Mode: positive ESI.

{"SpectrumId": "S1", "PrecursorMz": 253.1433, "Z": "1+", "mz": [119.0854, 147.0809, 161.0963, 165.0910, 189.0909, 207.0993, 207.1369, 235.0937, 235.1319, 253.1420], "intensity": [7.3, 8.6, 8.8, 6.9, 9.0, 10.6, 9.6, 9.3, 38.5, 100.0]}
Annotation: The ion is C14H21O4+. Retention time: 232 s.
Assigned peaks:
- m/z 253.1420 C14H21O4+ precursor
- m/z 235.1319 C14H19O3+ loss of H2O
- m/z 189.0909 C12H13O2+ loss of C2H8O2
- m/z 165.0910 C10H13O2+ loss of C4H8O2
- m/z 161.0963 C11H13O+ loss of C3H8O3
- m/z 147.0809 C10H11O+
- m/z 119.0854 C9H11+

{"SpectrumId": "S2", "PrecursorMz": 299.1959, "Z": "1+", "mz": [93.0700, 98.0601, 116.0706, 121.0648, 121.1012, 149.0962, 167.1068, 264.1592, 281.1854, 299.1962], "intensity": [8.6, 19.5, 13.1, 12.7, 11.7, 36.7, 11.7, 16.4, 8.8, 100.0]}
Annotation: Best formula C15H26N2O4 as [M+H]+; not identified further. Retention time: 233 s.
Assigned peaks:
- m/z 299.1962 C15H27N2O4+ precursor
- m/z 281.1854 C15H25N2O3+ loss of H2O
- m/z 264.1592 C15H22NO3+ loss of H2O + NH3
- m/z 167.1068 C10H15O2+
- m/z 149.0962 C10H13O+
- m/z 121.1012 C9H13+
- m/z 121.0648 C8H9O+
- m/z 116.0706 C5H10NO2+
- m/z 98.0601 C5H8NO+
- m/z 93.0700 C7H9+

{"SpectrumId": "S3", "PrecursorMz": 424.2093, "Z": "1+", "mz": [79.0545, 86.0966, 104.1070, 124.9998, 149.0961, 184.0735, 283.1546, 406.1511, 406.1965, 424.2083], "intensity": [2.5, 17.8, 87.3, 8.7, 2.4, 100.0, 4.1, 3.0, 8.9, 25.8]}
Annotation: C18H35NO8P+; most likely C18H34NO8P as [M+H]+. No structure assigned. Class: Glycerophospholipids. Retention time: 248 s.
Assigned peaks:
- m/z 424.2083 C18H35NO8P+ precursor
- m/z 283.1546 C15H23O5+
- m/z 184.0735 C5H15NO4P+
- m/z 124.9998 C2H6O4P+
- m/z 104.1070 C5H14NO+
- m/z 86.0966 C5H12N+

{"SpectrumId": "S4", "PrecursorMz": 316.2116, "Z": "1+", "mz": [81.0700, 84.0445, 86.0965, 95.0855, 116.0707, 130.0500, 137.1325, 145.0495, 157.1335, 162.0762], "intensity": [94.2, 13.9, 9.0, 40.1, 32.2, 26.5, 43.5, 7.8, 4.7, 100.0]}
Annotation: C16H30NO5+; most likely C16H29NO5 as [M+H]+. No structure assigned. Retention time: 248 s.
Assigned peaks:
- m/z 162.0762 C6H12NO4+
- m/z 145.0495 C6H9O4+
- m/z 137.1325 C10H17+
- m/z 130.0500 C5H8NO3+
- m/z 116.0707 C5H10NO2+
- m/z 95.0855 C7H11+
- m/z 86.0965 C5H12N+
- m/z 84.0445 C4H6NO+
- m/z 81.0700 C6H9+

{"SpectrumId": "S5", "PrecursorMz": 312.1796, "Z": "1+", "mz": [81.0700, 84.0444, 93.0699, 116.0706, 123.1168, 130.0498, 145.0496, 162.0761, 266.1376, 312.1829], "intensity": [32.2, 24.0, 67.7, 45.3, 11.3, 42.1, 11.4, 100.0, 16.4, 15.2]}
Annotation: Best formula C16H25NO5 as [M+H]+; not identified further. Retention time: 255 s.
Assigned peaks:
- m/z 312.1829 C16H26NO5+ precursor
- m/z 266.1376 C14H20NO4+ loss of C2H6O
- m/z 162.0761 C6H12NO4+
- m/z 145.0496 C6H9O4+
- m/z 130.0498 C5H8NO3+
- m/z 123.1168 C9H15+
- m/z 116.0706 C5H10NO2+
- m/z 93.0699 C7H9+
- m/z 84.0444 C4H6NO+
- m/z 81.0700 C6H9+

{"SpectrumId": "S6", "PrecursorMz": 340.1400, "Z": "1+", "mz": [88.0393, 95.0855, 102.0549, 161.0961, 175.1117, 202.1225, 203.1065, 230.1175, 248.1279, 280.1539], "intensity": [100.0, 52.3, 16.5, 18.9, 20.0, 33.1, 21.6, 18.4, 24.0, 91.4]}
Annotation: The ion is C16H22NO7+. Retention time: 279 s.
Assigned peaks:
- m/z 248.1279 C14H18NO3+ loss of C2H4O4
- m/z 230.1175 C14H16NO2+
- m/z 203.1065 C13H15O2+
- m/z 202.1225 C13H16NO+
- m/z 175.1117 C12H15O+
- m/z 161.0961 C11H13O+
- m/z 102.0549 C4H8NO2+
- m/z 95.0855 C7H11+
- m/z 88.0393 C3H6NO2+

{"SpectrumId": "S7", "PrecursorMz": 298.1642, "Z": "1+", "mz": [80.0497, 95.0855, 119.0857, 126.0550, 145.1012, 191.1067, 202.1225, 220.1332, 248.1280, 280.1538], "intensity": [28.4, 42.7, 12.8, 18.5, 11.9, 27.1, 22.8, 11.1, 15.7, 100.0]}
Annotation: C15H24NO5+; most likely C15H23NO5 as [M+H]+. No structure assigned. Retention time: 286 s.
Assigned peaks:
- m/z 280.1538 C15H22NO4+ loss of H2O
- m/z 248.1280 C14H18NO3+ loss of CH6O2
- m/z 220.1332 C13H18NO2+ loss of C2H6O3
- m/z 202.1225 C13H16NO+ loss of C2H8O4
- m/z 191.1067 C12H15O2+
- m/z 126.0550 C6H8NO2+
- m/z 119.0857 C9H11+
- m/z 95.0855 C7H11+
- m/z 80.0497 C5H6N+

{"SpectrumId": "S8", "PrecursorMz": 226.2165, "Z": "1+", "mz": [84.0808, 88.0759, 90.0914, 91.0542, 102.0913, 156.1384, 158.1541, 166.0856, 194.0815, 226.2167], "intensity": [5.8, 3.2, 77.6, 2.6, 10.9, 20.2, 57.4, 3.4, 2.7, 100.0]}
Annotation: The ion is C14H28NO+. Retention time: 287 s.
Assigned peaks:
- m/z 226.2167 C14H28NO+ precursor
- m/z 158.1541 C9H20NO+ loss of C5H8
- m/z 156.1384 C9H18NO+ loss of C5H10
- m/z 102.0913 C5H12NO+
- m/z 90.0914 C4H12NO+
- m/z 88.0759 C4H10NO+
- m/z 84.0808 C5H10N+

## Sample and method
Source given for the study: environmental samples
Acquired on: Q Exactive
Preparation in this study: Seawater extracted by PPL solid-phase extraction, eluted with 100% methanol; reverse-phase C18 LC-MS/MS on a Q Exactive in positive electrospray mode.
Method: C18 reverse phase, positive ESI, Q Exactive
Latitude and longitude as deposited: 34.85 N, 121.58 W
Extract: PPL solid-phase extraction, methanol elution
Material: seawater dissolved organic matter
Study: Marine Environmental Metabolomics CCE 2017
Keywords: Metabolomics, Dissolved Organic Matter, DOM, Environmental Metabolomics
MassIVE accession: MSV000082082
